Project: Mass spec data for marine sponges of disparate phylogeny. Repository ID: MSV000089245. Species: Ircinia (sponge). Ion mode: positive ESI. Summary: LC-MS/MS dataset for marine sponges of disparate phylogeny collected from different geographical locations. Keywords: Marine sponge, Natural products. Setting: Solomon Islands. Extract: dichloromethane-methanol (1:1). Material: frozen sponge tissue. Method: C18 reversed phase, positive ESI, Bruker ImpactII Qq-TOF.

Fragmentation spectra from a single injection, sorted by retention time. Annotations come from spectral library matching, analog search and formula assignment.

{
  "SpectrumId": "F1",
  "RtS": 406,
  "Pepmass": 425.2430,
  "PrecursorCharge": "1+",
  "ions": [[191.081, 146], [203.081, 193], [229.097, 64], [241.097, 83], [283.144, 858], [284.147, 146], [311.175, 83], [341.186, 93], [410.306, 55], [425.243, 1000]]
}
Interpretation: C25H33N2O4+; most likely C25H32N2O4 as [M+H]+. No structure assigned.
Fragment ions: 425.243 = precursor; 341.186 = C20H25N2O3+ (loss of C5H8O); 311.175 = C19H23N2O2+; 283.144 = C17H19N2O2+; 241.097 = C14H13N2O2+; 229.097 = C13H13N2O2+; 203.081 = C11H11N2O2+; 191.081 = C10H11N2O2+

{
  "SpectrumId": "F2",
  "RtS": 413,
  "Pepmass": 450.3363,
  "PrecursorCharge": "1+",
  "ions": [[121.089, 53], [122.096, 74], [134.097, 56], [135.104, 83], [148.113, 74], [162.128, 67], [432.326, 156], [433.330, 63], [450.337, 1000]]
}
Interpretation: Ion formula probably C30H44NO2+.
Fragment ions: 450.337 = precursor; 432.326 = C30H42NO+ (loss of H2O); 162.128 = C11H16N+; 148.113 = C10H14N+; 134.097 = C9H12N+; 122.096 = C8H12N+

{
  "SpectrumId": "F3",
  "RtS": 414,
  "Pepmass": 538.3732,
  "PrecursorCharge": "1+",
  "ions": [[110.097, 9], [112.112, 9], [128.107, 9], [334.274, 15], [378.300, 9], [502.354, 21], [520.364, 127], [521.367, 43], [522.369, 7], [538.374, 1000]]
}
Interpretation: Ion formula probably C30H52NO7+.
Fragment ions: 538.374 = precursor; 520.364 = C30H50NO6+ (loss of H2O); 502.354 = C30H48NO5+ (loss of 2 H2O); 378.300 = C23H40NO3+; 334.274 = C21H36NO2+; 128.107 = C7H14NO+; 112.112 = C7H14N+; 110.097 = C7H12N+

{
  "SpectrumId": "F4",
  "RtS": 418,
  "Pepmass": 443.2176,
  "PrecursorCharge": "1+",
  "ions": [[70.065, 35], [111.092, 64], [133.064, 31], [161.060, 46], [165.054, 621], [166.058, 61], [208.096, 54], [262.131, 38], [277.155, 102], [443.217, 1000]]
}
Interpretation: The ion is C24H31N2O6+. Class: Benzodioxoles.
Fragment ions: 443.217 = precursor; 277.155 = C15H21N2O3+; 208.096 = C11H14NO3+; 165.054 = C9H9O3+; 161.060 = C10H9O2+; 133.064 = C9H9O+; 111.092 = C6H11N2+; 70.065 = C4H8N+

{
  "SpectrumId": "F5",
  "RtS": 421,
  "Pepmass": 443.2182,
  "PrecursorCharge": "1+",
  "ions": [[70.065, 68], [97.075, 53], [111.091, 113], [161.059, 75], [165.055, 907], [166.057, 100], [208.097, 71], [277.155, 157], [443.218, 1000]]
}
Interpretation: The ion is C24H31N2O6+. Class: Benzodioxoles.
Fragment ions: 443.218 = precursor; 277.155 = C15H21N2O3+; 208.097 = C11H14NO3+; 165.055 = C9H9O3+; 161.059 = C10H9O2+; 111.091 = C6H11N2+; 97.075 = C5H9N2+; 70.065 = C4H8N+

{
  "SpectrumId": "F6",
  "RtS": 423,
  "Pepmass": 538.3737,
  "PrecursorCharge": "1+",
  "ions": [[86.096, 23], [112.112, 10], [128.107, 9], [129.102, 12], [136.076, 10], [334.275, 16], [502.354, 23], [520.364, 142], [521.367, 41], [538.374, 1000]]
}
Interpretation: Ion formula probably C30H52NO7+.
Fragment ions: 538.374 = precursor; 520.364 = C30H50NO6+ (loss of H2O); 502.354 = C30H48NO5+ (loss of 2 H2O); 334.275 = C21H36NO2+; 136.076 = C8H10NO+; 128.107 = C7H14NO+; 112.112 = C7H14N+; 86.096 = C5H12N+

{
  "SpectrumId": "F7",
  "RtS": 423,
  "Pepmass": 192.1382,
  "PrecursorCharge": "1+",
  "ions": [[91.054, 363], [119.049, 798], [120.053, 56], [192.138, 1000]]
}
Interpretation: The ion is C12H18NO+. Class: Benzene and substituted derivatives.
Fragment ions: 192.138 = precursor; 119.049 = C8H7O+ (loss of C4H11N); 91.054 = C7H7+

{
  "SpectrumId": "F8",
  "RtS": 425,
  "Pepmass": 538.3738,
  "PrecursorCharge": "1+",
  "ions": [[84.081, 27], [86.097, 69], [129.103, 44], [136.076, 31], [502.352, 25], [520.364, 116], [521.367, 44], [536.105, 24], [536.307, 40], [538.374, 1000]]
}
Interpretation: Ion formula probably C30H52NO7+.
Fragment ions: 538.374 = precursor; 520.364 = C30H50NO6+ (loss of H2O); 502.352 = C30H48NO5+ (loss of 2 H2O); 136.076 = C8H10NO+; 86.097 = C5H12N+; 84.081 = C5H10N+

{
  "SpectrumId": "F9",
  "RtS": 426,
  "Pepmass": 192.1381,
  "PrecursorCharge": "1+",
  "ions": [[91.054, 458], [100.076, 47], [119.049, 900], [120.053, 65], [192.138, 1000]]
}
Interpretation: Putatively DEET (C12H17NO, [M+H]+): CCN(CC)C(=O)c1cccc(C)c1 Regioisomers cannot be ruled out by MS2. Compound class: Benzenoids > Benzene and substituted derivatives.
Fragment ions: 192.138 = precursor; 119.049 = C8H7O+ from *C(=O)c1cccc(C)c1; 100.076 = C5H10NO+ from *C(=O)N(CC)CC; 91.054 = C7H7+ from *c1cccc(C)c1

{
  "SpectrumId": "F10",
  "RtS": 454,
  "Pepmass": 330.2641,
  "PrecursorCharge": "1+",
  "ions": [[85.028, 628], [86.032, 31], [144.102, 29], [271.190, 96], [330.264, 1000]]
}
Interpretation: acylcarnitine; CAR 11:0; C18H35NO4; [M+H]+.
Fragment ions: 330.264 = precursor; 271.190 = C15H27O4+ (loss of C3H9N); 144.102 = C7H14NO2+; 85.028 = C4H5O2+

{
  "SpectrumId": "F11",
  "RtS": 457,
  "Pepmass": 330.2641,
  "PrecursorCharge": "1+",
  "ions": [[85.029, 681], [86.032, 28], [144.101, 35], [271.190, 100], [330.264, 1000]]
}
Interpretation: Lipid: CAR 11:0 (C18H35NO4, [M+H]+).
Fragment ions: 330.264 = precursor; 271.190 = C15H27O4+ (loss of C3H9N); 144.101 = C7H14NO2+; 85.029 = C4H5O2+

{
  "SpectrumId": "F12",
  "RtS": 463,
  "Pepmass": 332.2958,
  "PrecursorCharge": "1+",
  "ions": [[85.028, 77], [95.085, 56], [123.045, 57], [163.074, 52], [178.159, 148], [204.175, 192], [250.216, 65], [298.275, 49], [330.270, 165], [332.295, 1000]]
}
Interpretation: The ion is C22H38NO+.
Fragment ions: 332.295 = precursor; 250.216 = C16H28NO+ (loss of C6H10); 204.175 = C14H22N+; 178.159 = C12H20N+; 95.085 = C7H11+
